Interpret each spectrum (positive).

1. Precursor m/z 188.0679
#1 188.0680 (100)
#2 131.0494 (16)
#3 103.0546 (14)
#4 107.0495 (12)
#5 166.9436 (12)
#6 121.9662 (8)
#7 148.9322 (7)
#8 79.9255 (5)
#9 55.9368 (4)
Fragment formulas: 131.0494 C9H7O+, 107.0495 C7H7O+, 103.0546 C8H7+. The ion is C9H11NNaO2+. (p = 0.90). It comes off at 31 s.

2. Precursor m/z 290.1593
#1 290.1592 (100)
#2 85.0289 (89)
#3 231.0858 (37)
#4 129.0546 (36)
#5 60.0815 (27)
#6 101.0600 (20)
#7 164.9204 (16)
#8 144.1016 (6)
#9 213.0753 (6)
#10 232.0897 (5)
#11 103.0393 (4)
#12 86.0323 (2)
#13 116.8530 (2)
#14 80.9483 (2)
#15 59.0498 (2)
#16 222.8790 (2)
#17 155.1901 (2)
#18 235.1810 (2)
Assigned ions: 231.0858 C10H15O6+, 144.1016 C7H14NO2+, 129.0546 C6H9O3+, 101.0600 C5H9O2+, 85.0289 C4H5O2+, 60.0815 C3H10N+. Level 3: CAR 6:1;O2 | C13H23NO6 | [M+H]+. It comes off at 36 s.

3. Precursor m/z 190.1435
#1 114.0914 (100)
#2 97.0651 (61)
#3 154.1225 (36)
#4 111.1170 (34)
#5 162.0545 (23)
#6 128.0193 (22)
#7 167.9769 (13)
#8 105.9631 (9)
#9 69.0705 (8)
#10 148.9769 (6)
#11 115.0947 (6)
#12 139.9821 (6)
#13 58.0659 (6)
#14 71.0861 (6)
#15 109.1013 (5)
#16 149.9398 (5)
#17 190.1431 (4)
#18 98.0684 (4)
Fragments: 154.1225 C9H16NO+, 114.0914 C6H12NO+, 97.0651 C6H9O+. Likely formula C9H19NO3 ([M+H]+, ion C9H20NO3+). (p = 0.92). It comes off at 88 s.

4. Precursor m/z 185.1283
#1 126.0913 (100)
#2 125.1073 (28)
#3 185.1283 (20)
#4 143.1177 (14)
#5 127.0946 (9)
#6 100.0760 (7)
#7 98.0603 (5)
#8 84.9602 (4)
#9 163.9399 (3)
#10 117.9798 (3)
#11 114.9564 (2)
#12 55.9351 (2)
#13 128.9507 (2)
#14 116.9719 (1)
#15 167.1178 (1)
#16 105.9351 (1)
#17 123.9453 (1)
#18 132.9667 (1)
Fragments: 143.1177 C7H15N2O+, 126.0913 C7H12NO+, 125.1073 C7H13N2+. The ion is C9H17N2O2+. (p = 1.00). It comes off at 41 s.

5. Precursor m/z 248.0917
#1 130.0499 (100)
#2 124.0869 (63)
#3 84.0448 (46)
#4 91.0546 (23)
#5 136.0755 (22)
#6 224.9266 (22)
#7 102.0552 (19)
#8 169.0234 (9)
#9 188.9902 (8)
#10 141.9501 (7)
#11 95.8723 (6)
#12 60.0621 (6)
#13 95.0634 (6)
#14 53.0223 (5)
Peaks explained: 136.0755 C8H10NO+, 130.0499 C5H8NO3+, 102.0552 C4H8NO2+, 91.0546 C7H7+, 84.0448 C4H6NO+. The ion is C13H14NO4+. (p = 0.97). It comes off at 117 s.
Possible structures (probability): N-Phenylacetylglutamic acid, O=C(O)CCC(NC(=O)Cc1ccccc1)C(=O)O as [M+H-H2O]+, p=0.30; 5-oxo-1-(2-phenylacetyl)pyrrolidine-2-carboxylic acid, O=C(O)C1CCC(=O)N1C(=O)Cc1ccccc1 as [M+H]+, p=0.04; N-(2,6-dioxooxan-3-yl)-2-phenylacetamide, O=C(Cc1ccccc1)NC1CCC(=O)OC1=O as [M+H]+, p=0.03; something else, p=0.63

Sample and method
Species: Homo sapiens
MS platform: Q Exactive
Study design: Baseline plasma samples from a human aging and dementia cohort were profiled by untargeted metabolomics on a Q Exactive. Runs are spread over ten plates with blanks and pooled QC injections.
Material: blood plasma
Project: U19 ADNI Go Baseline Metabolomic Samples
